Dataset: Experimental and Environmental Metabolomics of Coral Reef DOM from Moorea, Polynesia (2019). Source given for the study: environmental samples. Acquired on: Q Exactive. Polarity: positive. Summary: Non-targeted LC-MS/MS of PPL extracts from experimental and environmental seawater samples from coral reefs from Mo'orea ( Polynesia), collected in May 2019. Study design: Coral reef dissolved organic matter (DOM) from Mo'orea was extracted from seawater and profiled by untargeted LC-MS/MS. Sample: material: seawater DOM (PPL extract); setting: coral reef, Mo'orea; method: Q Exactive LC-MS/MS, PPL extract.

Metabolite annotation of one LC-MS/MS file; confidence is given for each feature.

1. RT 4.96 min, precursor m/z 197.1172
79.054 6 C6H7+
81.070 5 C6H9+
85.029 4
91.054 7 C7H7+
93.070 17 C7H9+
95.049 8 C6H7O+
95.086 16 C7H11+
97.065 57
105.070 12 C8H9+ (loss of C3H8O3)
107.086 36 C8H11+ (loss of C3H6O3)
109.065 9 C7H9O+ (loss of C4H8O2)
109.101 9 C8H13+ (loss of C3H4O3)
111.080 7
119.086 41 C9H11+ (loss of C2H6O3)
121.065 8 C8H9O+ (loss of C3H8O2)
123.080 19 C8H11O+ (loss of C3H6O2)
133.101 35 C10H13+ (loss of CH2O2 + H2O)
135.117 50 C10H15+ (loss of CH2O3)
137.060 7 C8H9O2+ (loss of C3H8O)
137.096 20 C9H13O+ (loss of C2H4O2)
139.075 48
147.081 11
151.112 10 C10H15O+ (loss of CH2O2)
153.091 8
161.096 29 C11H13O+ (loss of 2 H2O)
165.091 5
179.107 100 C11H15O2+ (loss of H2O)
197.117 90 C11H17O3+ (precursor)
Identity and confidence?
Level 3: C11H16O3 | [M+H]+ | Loliolide or isomer | CC1(C)CC(O)CC2(C)OC(=O)C=C12

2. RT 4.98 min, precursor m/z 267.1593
81.070 14 C6H9+
93.070 17 C7H9+
95.049 19 C6H7O+
97.065 13 C6H9O+
99.044 35
107.086 44 C8H11+
109.065 30 C7H9O+
119.086 17 C9H11+
121.101 13
123.081 27 C8H11O+
131.086 13 C10H11+
133.101 17 C10H13+
135.081 17 C9H11O+
145.101 20 C11H13+
147.117 13 C11H15+
149.096 39
161.096 14 C11H13O+
171.117 28 C13H15+ (loss of C2H8O4)
173.096 15 C12H13O+ (loss of C3H10O3)
175.112 21 C12H15O+ (loss of C3H8O3)
189.128 55 C13H17O+ (loss of C2H6O3)
191.107 19
203.143 14 C14H19O+ (loss of CH2O2 + H2O)
207.138 14
213.127 24 C15H17O+ (loss of 3 H2O)
231.138 100 C15H19O2+ (loss of 2 H2O)
249.149 47 C15H21O3+ (loss of H2O)
267.158 88 C15H23O4+ (precursor)
Identity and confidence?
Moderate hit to Verrucarol, CC1=CC2OC3CC(O)C(C)(C2(CO)CC1)C31CO1; C15H22O4 as [M+H]+. The formula is firmer than the structure.

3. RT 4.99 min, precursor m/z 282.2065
81.070 5 C6H9+
93.070 10 C7H9+
95.049 5 C6H7O+
96.081 17 C6H10N+
98.097 5 C6H12N+
103.039 8 C4H7O3+
105.070 4
107.086 96 C8H11+
109.065 5 C7H9O+
114.091 91 C6H12NO+
115.075 4 C6H11O2+
123.117 16 C9H15+
126.091 17 C7H12NO+
133.101 87 C10H13+
140.107 8 C8H14NO+
142.086 14 C7H12NO2+
151.112 38 C10H15O+
169.122 10 C10H17O2+
201.112 5
219.103 5
246.185 71 C16H24NO+ (loss of 2 H2O)
247.132 7
264.126 7
264.166 4
264.196 100 C16H26NO2+ (loss of H2O)
265.107 4
265.142 7
282.207 20 C16H28NO3+ (precursor)
What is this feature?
Ion formula C16H28NO3+; adduct and structure open. (p = 1.00)

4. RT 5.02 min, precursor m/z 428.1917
229.123 15 C15H17O2+
255.139 16 C17H19O2+
259.133 15 C16H19O3+
269.118 21 C17H17O3+
273.112 18
283.133 22 C18H19O3+
287.128 21 C17H19O4+
301.144 32 C18H21O4+
305.139 16 C17H21O5+
311.128 20 C19H19O4+
315.123 20 C18H19O5+
319.154 23 C18H23O5+
329.139 61 C19H21O5+ (loss of CH9NO4)
329.175 17
333.134 21 C18H21O6+ (loss of C2H9NO3)
347.112 21
347.149 67 C19H23O6+ (loss of CH7NO3)
351.143 22 C18H23O7+ (loss of C2H7NO2)
357.133 33 C20H21O6+ (loss of H9NO3)
357.171 17
365.122 21 C18H21O8+ (loss of C2H9NO)
365.160 37 C19H25O7+ (loss of CH5NO2)
375.106 17
375.144 86 C20H23O7+ (loss of 2 H2O + NH3)
375.182 21
393.115 32
393.155 100 C20H25O8+ (loss of H2O + NH3)
411.170 45
Best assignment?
Ion C20H30NO9+, likely [M+NH4]+ of C20H26O9; structure open. (p = 0.97)

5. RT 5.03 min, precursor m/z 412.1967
114.092 14
241.122 14
243.138 22 C16H19O2+
267.138 15 C18H19O2+
271.133 18 C17H19O3+
285.113 16 C17H17O4+
285.149 19 C18H21O3+
289.144 17 C17H21O4+
295.133 14 C19H19O3+
299.128 18 C18H19O4+
303.123 18 C17H19O5+
303.160 20 C18H23O4+
313.107 16 C18H17O5+ (loss of C2H13NO3)
313.143 37 C19H21O4+ (loss of CH9NO4)
317.139 15 C18H21O5+ (loss of C2H9NO3)
331.118 33 C18H19O6+ (loss of C2H11NO2)
331.154 57 C19H23O5+ (loss of CH7NO3)
335.113 17 C17H19O7+ (loss of C3H11NO)
341.139 22 C20H21O5+ (loss of H9NO3)
349.128 35 C18H21O7+ (loss of C2H9NO)
349.166 29 C19H25O6+ (loss of CH5NO2)
359.111 18
359.149 62 C20H23O6+ (loss of 2 H2O + NH3)
377.122 49
377.160 100 C20H25O7+ (loss of H2O + NH3)
395.133 40
395.171 52 C20H27O8+ (loss of NH3)
412.197 13 C20H30NO8+ (precursor)
What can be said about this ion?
Ion C20H30NO8+, likely [M+NH4]+ of C20H26O8; structure open. (p = 0.95)
